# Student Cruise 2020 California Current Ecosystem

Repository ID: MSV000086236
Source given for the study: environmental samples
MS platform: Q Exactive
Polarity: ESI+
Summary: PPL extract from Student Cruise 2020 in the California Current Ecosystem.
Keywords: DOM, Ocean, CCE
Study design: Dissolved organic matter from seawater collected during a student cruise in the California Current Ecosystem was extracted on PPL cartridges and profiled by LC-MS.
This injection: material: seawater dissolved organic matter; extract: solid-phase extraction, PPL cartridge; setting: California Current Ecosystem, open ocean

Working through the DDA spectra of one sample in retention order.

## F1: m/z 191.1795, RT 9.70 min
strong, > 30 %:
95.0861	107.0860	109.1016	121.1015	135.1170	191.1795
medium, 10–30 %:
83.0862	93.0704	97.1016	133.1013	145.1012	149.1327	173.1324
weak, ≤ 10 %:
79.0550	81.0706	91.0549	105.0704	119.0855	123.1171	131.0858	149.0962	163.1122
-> Ion formula C14H23+; adduct and structure open. Estimated probability 1.00.
Assigned peaks: 79.0550: C6H7+ | 81.0706: C6H9+ | 83.0862: C6H11+ | 91.0549: C7H7+ | 93.0704: C7H9+ | 95.0861: C7H11+ | 97.1016: C7H13+ | 105.0704: C8H9+ | 107.0860: C8H11+ | 109.1016: C8H13+ | 119.0855: C9H11+ | 123.1171: C9H15+ | 133.1013: C10H13+ | 135.1170: C10H15+ | 149.1327: C11H17+ | 191.1795: precursor

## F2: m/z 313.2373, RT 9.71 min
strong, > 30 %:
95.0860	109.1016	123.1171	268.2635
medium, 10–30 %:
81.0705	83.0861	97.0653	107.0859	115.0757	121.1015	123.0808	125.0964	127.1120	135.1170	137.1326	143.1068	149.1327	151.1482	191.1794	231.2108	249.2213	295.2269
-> Ion formula C18H33O4+; adduct and structure open. Estimated probability 1.00.
Assigned peaks: 81.0705: C6H9+ | 83.0861: C6H11+ | 95.0860: C7H11+ | 97.0653: C6H9O+ | 107.0859: C8H11+ | 109.1016: C8H13+ | 115.0757: C6H11O2+ | 123.1171: C9H15+ | 125.0964: C8H13O+ | 127.1120: C8H15O+ | 135.1170: C10H15+ | 137.1326: C10H17+ | 143.1068: C8H15O2+ | 149.1327: C11H17+ | 151.1482: C11H19+ | 191.1794: C14H23+ | 231.2108: C17H27+ | 249.2213: C17H29O+ | 295.2269: C18H31O3+

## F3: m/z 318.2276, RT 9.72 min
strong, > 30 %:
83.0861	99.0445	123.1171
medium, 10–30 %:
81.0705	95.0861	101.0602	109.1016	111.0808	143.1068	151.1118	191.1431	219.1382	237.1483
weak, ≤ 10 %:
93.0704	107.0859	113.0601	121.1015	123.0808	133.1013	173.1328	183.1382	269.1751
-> C16H32NO5+; most likely C16H28O5 as [M+NH4]+. No structure assigned. Estimated probability 0.99.
Assigned peaks: 81.0705: C6H9+ | 83.0861: C6H11+ | 93.0704: C7H9+ | 95.0861: C7H11+ | 99.0445: C5H7O2+ | 101.0602: C5H9O2+ | 107.0859: C8H11+ | 109.1016: C8H13+ | 111.0808: C7H11O+ | 113.0601: C6H9O2+ | 123.1171: C9H15+ | 133.1013: C10H13+ | 143.1068: C8H15O2+ | 151.1118: C10H15O+ | 173.1328: C13H17+ | 183.1382: C11H19O2+ | 191.1431: C13H19O+ | 219.1382: C14H19O2+ | 269.1751: C15H25O4+

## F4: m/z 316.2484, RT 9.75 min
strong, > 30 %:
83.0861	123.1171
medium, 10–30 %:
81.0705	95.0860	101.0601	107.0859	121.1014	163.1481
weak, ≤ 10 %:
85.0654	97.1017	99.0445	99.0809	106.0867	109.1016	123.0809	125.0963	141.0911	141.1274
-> Ion formula C17H34NO4+; adduct and structure open. Estimated probability 1.00.
Assigned peaks: 81.0705: C6H9+ | 83.0861: C6H11+ | 95.0860: C7H11+ | 99.0445: C5H7O2+ | 99.0809: C6H11O+ | 101.0601: C5H9O2+ | 107.0859: C8H11+ | 109.1016: C8H13+ | 123.1171: C9H15+ | 141.0911: C8H13O2+ | 141.1274: C9H17O+ | 163.1481: C12H19+

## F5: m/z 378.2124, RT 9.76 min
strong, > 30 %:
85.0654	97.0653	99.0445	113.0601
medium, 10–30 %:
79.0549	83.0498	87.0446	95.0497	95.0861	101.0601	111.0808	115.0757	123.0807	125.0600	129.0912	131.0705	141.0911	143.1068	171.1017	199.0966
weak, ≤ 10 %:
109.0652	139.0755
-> Ion formula C17H32NO8+; adduct and structure open. Estimated probability 0.95.
Assigned peaks: 79.0549: C6H7+ | 83.0498: C5H7O+ | 85.0654: C5H9O+ | 87.0446: C4H7O2+ | 95.0497: C6H7O+ | 95.0861: C7H11+ | 97.0653: C6H9O+ | 99.0445: C5H7O2+ | 101.0601: C5H9O2+ | 109.0652: C7H9O+ | 111.0808: C7H11O+ | 113.0601: C6H9O2+ | 115.0757: C6H11O2+ | 125.0600: C7H9O2+ | 129.0912: C7H13O2+ | 131.0705: C6H11O3+ | 139.0755: C8H11O2+ | 141.0911: C8H13O2+ | 143.1068: C8H15O2+ | 171.1017: C9H15O3+ | 199.0966: C10H15O4+
Structure candidates for C17H28O8 [M+NH4]+, most likely first: C(OCC(COCC1CO1)(COCC1CO1)COCC1CO1)C1CO1 0.13 | other 0.87

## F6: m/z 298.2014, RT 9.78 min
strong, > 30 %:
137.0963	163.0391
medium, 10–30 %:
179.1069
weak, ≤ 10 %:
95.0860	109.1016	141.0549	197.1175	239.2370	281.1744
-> C16H28NO4+; most likely C16H24O4 as [M+NH4]+. No structure assigned. Estimated probability 0.95.
Assigned peaks: 141.0549: C7H9O3+ | 163.0391: C9H7O3+ | 179.1069: C11H15O2+ | 197.1175: C11H17O3+

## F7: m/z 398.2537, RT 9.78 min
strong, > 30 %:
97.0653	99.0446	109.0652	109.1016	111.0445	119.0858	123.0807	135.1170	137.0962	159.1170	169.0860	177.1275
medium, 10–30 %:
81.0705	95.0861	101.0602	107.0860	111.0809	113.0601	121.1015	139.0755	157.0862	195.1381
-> Tentative composition C21H36NO6+. Estimated probability 0.90.
Assigned peaks: 81.0705: C6H9+ | 95.0861: C7H11+ | 97.0653: C6H9O+ | 99.0446: C5H7O2+ | 101.0602: C5H9O2+ | 107.0860: C8H11+ | 109.0652: C7H9O+ | 109.1016: C8H13+ | 111.0445: C6H7O2+ | 111.0809: C7H11O+ | 113.0601: C6H9O2+ | 119.0858: C9H11+ | 135.1170: C10H15+ | 139.0755: C8H11O2+ | 157.0862: C8H13O3+ | 159.1170: C12H15+ | 169.0860: C9H13O3+ | 177.1275: C12H17O+ | 195.1381: C12H19O2+

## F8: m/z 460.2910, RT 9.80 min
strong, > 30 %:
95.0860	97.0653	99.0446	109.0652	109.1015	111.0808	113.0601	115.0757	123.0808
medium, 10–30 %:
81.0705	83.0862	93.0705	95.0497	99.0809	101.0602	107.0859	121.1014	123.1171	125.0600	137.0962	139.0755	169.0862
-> C23H42NO8+; most likely C23H38O8 as [M+NH4]+. No structure assigned. Estimated probability 0.79.
Assigned peaks: 81.0705: C6H9+ | 83.0862: C6H11+ | 93.0705: C7H9+ | 95.0497: C6H7O+ | 95.0860: C7H11+ | 97.0653: C6H9O+ | 99.0446: C5H7O2+ | 99.0809: C6H11O+ | 101.0602: C5H9O2+ | 107.0859: C8H11+ | 109.0652: C7H9O+ | 109.1015: C8H13+ | 111.0808: C7H11O+ | 113.0601: C6H9O2+ | 115.0757: C6H11O2+ | 123.1171: C9H15+ | 125.0600: C7H9O2+ | 139.0755: C8H11O2+ | 169.0862: C9H13O3+

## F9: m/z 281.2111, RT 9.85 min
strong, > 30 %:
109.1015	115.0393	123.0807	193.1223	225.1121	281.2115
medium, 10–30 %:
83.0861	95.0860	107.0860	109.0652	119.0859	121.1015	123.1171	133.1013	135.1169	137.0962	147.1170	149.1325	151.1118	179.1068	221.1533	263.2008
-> Ion formula C17H29O3+; adduct and structure open. Estimated probability 0.97.
Assigned peaks: 83.0861: C6H11+ | 95.0860: C7H11+ | 107.0860: C8H11+ | 109.0652: C7H9O+ | 109.1015: C8H13+ | 115.0393: C5H7O3+ | 119.0859: C9H11+ | 123.1171: C9H15+ | 133.1013: C10H13+ | 135.1169: C10H15+ | 147.1170: C11H15+ | 149.1325: C11H17+ | 151.1118: C10H15O+ | 179.1068: C11H15O2+ | 193.1223: C12H17O2+ | 263.2008: C17H27O2+ | 281.2115: precursor

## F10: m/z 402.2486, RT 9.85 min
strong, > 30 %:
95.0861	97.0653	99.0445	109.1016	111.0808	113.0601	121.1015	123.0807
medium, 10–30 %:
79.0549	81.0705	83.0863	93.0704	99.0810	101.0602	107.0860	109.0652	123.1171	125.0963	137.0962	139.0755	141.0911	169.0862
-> Tentative composition C20H36NO7+. Estimated probability 0.80.
Assigned peaks: 79.0549: C6H7+ | 81.0705: C6H9+ | 83.0863: C6H11+ | 93.0704: C7H9+ | 95.0861: C7H11+ | 97.0653: C6H9O+ | 99.0445: C5H7O2+ | 99.0810: C6H11O+ | 101.0602: C5H9O2+ | 107.0860: C8H11+ | 109.0652: C7H9O+ | 109.1016: C8H13+ | 111.0808: C7H11O+ | 113.0601: C6H9O2+ | 123.1171: C9H15+ | 125.0963: C8H13O+ | 139.0755: C8H11O2+ | 141.0911: C8H13O2+ | 169.0862: C9H13O3+

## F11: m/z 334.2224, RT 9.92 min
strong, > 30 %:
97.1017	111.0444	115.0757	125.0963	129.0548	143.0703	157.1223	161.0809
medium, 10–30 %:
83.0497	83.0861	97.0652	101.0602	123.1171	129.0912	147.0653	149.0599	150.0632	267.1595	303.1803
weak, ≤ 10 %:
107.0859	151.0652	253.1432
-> C16H32NO6+; most likely C16H28O6 as [M+NH4]+. No structure assigned. Estimated probability 0.99.
Assigned peaks: 83.0497: C5H7O+ | 83.0861: C6H11+ | 97.0652: C6H9O+ | 97.1017: C7H13+ | 101.0602: C5H9O2+ | 107.0859: C8H11+ | 111.0444: C6H7O2+ | 115.0757: C6H11O2+ | 123.1171: C9H15+ | 125.0963: C8H13O+ | 129.0548: C6H9O3+ | 129.0912: C7H13O2+ | 143.0703: C7H11O3+ | 147.0653: C6H11O4+ | 149.0599: C9H9O2+ | 157.1223: C9H17O2+ | 161.0809: C7H13O4+ | 267.1595: C15H23O4+

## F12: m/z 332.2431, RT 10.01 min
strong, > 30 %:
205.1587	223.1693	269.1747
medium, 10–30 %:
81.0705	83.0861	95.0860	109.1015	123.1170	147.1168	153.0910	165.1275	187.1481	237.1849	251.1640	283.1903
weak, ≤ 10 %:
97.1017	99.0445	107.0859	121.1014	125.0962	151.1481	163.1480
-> C17H34NO5+; most likely C17H30O5 as [M+NH4]+. No structure assigned. Estimated probability 0.98.
Assigned peaks: 81.0705: C6H9+ | 83.0861: C6H11+ | 95.0860: C7H11+ | 97.1017: C7H13+ | 99.0445: C5H7O2+ | 107.0859: C8H11+ | 109.1015: C8H13+ | 123.1170: C9H15+ | 125.0962: C8H13O+ | 147.1168: C11H15+ | 151.1481: C11H19+ | 153.0910: C9H13O2+ | 163.1480: C12H19+ | 165.1275: C11H17O+ | 187.1481: C14H19+ | 205.1587: C14H21O+ | 223.1693: C14H23O2+ | 237.1849: C15H25O2+
